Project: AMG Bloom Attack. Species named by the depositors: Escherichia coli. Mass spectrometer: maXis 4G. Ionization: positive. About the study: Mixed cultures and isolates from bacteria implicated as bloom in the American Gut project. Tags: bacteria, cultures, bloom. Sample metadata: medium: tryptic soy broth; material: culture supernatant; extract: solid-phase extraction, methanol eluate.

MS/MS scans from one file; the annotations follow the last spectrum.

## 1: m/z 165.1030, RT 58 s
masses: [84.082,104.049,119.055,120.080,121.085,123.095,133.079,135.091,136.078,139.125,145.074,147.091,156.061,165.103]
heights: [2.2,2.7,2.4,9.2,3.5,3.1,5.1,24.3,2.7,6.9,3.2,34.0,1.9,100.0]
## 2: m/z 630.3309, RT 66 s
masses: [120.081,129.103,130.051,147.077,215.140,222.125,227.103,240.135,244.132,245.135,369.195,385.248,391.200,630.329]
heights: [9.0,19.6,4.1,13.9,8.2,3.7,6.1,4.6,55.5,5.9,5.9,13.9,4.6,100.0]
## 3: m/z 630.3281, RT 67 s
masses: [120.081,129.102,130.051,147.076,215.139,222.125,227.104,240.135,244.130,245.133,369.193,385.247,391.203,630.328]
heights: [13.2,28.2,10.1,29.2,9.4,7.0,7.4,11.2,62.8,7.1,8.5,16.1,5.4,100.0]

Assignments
1 (165.1030): C9H13N2O+; most likely C9H12N2O as [M+H]+. No structure assigned.
Annotated peaks: 165.103: C9H13N2O+ (precursor); 147.091: C9H11N2+ (loss of H2O); 135.091: C8H11N2+ (loss of CH2O); 120.080: C8H10N+ (loss of CH3NO); 104.049: C7H6N+ (loss of C2H7NO); 84.082: C5H10N+ (loss of C4H3NO)
Candidates for C9H12N2O [M+H]+, with the chance of each: 5,6,7,8-tetrahydroquinazolin-2-ylmethanol, OCc1ncc2c(n1)CCCC2 0.10; something else 0.90
2 (630.3309): C30H44N7O8+; most likely C30H43N7O8 as [M+H]+. No structure assigned.
Annotated peaks: 630.329: C30H44N7O8+ (precursor); 215.140: C10H19N2O3+; 147.077: C5H11N2O3+; 129.103: C6H13N2O+; 120.081: C8H10N+
Candidates for C30H43N7O8 [M+H]+, with the chance of each: NCCCCC(NC(=O)C1CCC(=O)N1)C(=O)NC(Cc1ccccc1)C(=O)N1CCCC1C(=O)NC(CCC(N)=O)C(=O)O (in silico) 0.20; something else 0.80
3 (630.3281): C30H44N7O8+; most likely C30H43N7O8 as [M+H]+. No structure assigned.
Annotated peaks: 630.328: C30H44N7O8+ (precursor); 240.135: C11H18N3O3+; 215.139: C10H19N2O3+; 147.076: C5H11N2O3+; 130.051: C5H8NO3+; 129.102: C6H13N2O+; 120.081: C8H10N+
Candidates for C30H43N7O8 [M+H]+, with the chance of each: NCCCCC(NC(=O)C1CCC(=O)N1)C(=O)NC(Cc1ccccc1)C(=O)N1CCCC1C(=O)NC(CCC(N)=O)C(=O)O (in silico) 0.20; something else 0.80
